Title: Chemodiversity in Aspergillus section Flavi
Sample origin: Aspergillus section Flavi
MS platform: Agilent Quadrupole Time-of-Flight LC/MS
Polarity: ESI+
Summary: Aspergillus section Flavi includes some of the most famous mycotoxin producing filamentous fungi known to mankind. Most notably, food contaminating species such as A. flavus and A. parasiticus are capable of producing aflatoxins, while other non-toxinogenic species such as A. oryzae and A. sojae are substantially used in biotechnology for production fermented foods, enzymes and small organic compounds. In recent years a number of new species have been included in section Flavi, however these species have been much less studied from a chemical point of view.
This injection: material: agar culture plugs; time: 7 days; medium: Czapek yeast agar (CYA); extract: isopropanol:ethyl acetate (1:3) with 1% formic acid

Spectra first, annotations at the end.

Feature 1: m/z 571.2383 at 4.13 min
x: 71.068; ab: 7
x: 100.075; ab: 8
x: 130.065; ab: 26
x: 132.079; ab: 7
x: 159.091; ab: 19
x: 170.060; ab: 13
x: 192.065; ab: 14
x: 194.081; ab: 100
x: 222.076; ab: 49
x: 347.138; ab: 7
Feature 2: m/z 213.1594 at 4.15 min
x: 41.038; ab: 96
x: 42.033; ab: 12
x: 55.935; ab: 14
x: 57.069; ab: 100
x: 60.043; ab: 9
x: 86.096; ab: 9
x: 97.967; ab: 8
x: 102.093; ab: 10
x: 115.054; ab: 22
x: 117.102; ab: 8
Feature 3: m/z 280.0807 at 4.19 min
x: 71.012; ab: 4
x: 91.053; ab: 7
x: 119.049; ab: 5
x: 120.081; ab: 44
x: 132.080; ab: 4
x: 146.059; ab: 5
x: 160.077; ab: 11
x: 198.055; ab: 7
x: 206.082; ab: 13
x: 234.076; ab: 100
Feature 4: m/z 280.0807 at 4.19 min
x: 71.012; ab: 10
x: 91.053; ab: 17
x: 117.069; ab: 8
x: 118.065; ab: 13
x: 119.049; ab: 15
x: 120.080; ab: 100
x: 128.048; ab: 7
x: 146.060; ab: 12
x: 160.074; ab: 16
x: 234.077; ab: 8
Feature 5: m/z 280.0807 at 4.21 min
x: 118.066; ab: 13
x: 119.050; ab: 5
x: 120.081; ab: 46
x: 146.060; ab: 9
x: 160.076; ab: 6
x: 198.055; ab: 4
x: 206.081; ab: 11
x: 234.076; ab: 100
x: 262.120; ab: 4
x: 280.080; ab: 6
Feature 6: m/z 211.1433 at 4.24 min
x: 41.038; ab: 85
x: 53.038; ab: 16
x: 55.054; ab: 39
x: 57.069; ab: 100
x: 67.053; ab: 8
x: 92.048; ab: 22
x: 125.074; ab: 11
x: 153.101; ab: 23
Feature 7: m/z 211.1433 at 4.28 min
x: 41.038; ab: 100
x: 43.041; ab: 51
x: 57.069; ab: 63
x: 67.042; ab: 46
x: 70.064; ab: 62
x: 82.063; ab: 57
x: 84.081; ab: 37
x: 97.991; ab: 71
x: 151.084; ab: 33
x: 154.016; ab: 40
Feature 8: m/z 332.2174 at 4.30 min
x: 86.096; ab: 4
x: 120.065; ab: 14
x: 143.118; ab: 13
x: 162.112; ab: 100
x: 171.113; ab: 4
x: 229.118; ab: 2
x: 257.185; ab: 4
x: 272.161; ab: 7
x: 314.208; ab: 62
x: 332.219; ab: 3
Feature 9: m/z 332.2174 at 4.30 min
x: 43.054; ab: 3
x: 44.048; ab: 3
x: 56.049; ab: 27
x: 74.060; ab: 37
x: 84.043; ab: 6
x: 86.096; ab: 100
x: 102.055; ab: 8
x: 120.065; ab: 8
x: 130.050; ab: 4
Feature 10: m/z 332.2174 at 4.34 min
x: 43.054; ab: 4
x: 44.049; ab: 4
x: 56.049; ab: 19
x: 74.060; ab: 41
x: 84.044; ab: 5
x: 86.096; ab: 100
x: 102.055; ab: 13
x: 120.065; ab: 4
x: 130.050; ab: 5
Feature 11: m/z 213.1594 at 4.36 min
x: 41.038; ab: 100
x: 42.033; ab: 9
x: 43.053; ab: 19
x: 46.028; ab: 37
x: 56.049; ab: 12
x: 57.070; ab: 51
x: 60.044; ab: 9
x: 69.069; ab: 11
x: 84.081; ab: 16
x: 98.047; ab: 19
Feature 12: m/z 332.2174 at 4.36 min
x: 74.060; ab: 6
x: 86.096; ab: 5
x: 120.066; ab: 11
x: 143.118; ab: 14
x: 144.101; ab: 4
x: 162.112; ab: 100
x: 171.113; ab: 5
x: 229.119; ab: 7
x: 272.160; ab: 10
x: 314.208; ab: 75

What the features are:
1 (571.2383): Ion C28H35N4O9+, likely [M+H]+ of C28H34N4O9; structure open. Likely class: Carboxylic acids and derivatives.
Ranked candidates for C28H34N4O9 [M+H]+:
- TMC-2A, COc1c(O)cc2c(c1O)CN(C(=O)C(N)Cc1c[nH]c3ccccc13)C(C(=O)NC(CC(CO)CO)C(=O)O)C2: 0.50
- COc1cc2c(c(O)c1O)CC(C(=O)NC(CC(CO)CO)C(=O)O)N(C(=O)C(N)Cc1c[nH]c3ccccc13)C2 (in silico): 0.04
- not listed: 0.46
Peaks:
- 347.138 C21H19N2O3+
- 222.076 C11H12NO4+
- 194.081 C10H12NO3+
- 192.065 C10H10NO3+
- 170.060 C11H8NO+
- 159.091 C10H11N2+
- 130.065 C9H8N+
- 100.075 C5H10NO+
2 (213.1594): The ion is C11H21N2O2+.
Peaks:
- 117.102 C5H13N2O+ (loss of C6H8O)
- 115.054 C9H7+ (loss of C2H14N2O2)
- 86.096 C5H12N+
- 60.043 C2H6NO+
- 57.069 C4H9+
- 42.033 C2H4N+
- 41.038 C3H5+
3 (280.0807): Ion C13H14NO6+, likely [M+H]+ of C13H13NO6; structure open. Likely class: Carboxylic acids and derivatives.
Ranked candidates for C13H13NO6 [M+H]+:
- O=C(O)C(Cc1ccccc1)NC(=O)C1OC1C(=O)O: 0.48
- not listed: 0.52
Peaks:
- 234.076 C12H12NO4+ (loss of CH2O2)
- 206.082 C11H12NO3+ (loss of C2H2O3)
- 198.055 C12H8NO2+ (loss of CH6O4)
- 146.059 C9H8NO+
- 120.081 C8H10N+
- 119.049 C8H7O+
- 91.053 C7H7+
- 71.012 C3H3O2+
4 (280.0807): Ion C13H14NO6+, likely [M+H]+ of C13H13NO6; structure open. Likely class: Carboxylic acids and derivatives.
Ranked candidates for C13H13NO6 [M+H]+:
- O=C(O)C(Cc1ccccc1)NC(=O)C1OC1C(=O)O: 0.39
- O=C(CC(=O)C(=O)O)NC(Cc1ccccc1)C(=O)O (in silico): 0.03
- not listed: 0.58
Peaks:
- 234.077 C12H12NO4+ (loss of CH2O2)
- 146.060 C9H8NO+
- 120.080 C8H10N+
- 119.049 C8H7O+
- 118.065 C8H8N+
- 117.069 C9H9+
- 91.053 C7H7+
- 71.012 C3H3O2+
5 (280.0807): Ion C13H14NO6+, likely [M+H]+ of C13H13NO6; structure open. Likely class: Carboxylic acids and derivatives.
Ranked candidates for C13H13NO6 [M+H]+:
- O=C(O)C(Cc1ccccc1)NC(=O)C1OC1C(=O)O: 0.48
- not listed: 0.52
Peaks:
- 280.080 C13H14NO6+ (precursor)
- 234.076 C12H12NO4+ (loss of CH2O2)
- 206.081 C11H12NO3+ (loss of C2H2O3)
- 146.060 C9H8NO+
- 120.081 C8H10N+
- 118.066 C8H8N+
6 (211.1433): Ion C11H19N2O2+, likely [M+H]+ of C11H18N2O2; structure open.
Peaks:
- 153.101 C8H13N2O+ (loss of C3H6O)
- 67.053 C5H7+
- 57.069 C4H9+
- 55.054 C4H7+
- 53.038 C4H5+
- 41.038 C3H5+
7 (211.1433): The ion is C11H19N2O2+.
Peaks:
- 84.081 C5H10N+
- 70.064 C4H8N+
- 57.069 C4H9+
- 41.038 C3H5+
8 (332.2174): Ion C15H30N3O5+, likely [M+H]+ of C15H29N3O5; structure open. Likely class: Carboxylic acids and derivatives.
Peaks:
- 332.219 C15H30N3O5+ (precursor)
- 314.208 C15H28N3O4+ (loss of H2O)
- 272.161 C12H22N3O4+ (loss of C3H8O)
- 257.185 C13H25N2O3+ (loss of C2H5NO2)
- 171.113 C8H15N2O2+
- 162.112 C7H16NO3+
- 143.118 C7H15N2O+
- 120.065 C4H10NO3+
- 86.096 C5H12N+
9 (332.2174): Ion C15H30N3O5+, likely [M+H]+ of C15H29N3O5; structure open. Likely class: Carboxylic acids and derivatives.
Peaks:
- 120.065 C4H10NO3+
- 102.055 C4H8NO2+
- 86.096 C5H12N+
- 84.043 C4H6NO+
- 74.060 C3H8NO+
- 56.049 C3H6N+
10 (332.2174): Ion C15H30N3O5+, likely [M+H]+ of C15H29N3O5; structure open. Likely class: Carboxylic acids and derivatives.
Peaks:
- 130.050 C5H8NO3+
- 120.065 C4H10NO3+
- 102.055 C4H8NO2+
- 86.096 C5H12N+
- 84.044 C4H6NO+
- 74.060 C3H8NO+
- 56.049 C3H6N+
- 44.049 C2H6N+
11 (213.1594): Ion C11H21N2O2+, likely [M+H]+ of C11H20N2O2; structure open.
Peaks:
- 84.081 C5H10N+
- 69.069 C5H9+
- 60.044 C2H6NO+
- 57.070 C4H9+
- 56.049 C3H6N+
- 46.028 CH4NO+
- 42.033 C2H4N+
- 41.038 C3H5+
12 (332.2174): Ion C15H30N3O5+, likely [M+H]+ of C15H29N3O5; structure open. Likely class: Carboxylic acids and derivatives.
Peaks:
- 314.208 C15H28N3O4+ (loss of H2O)
- 272.160 C12H22N3O4+ (loss of C3H8O)
- 229.119 C10H17N2O4+
- 171.113 C8H15N2O2+
- 162.112 C7H16NO3+
- 143.118 C7H15N2O+
- 120.066 C4H10NO3+
- 86.096 C5H12N+
- 74.060 C3H8NO+
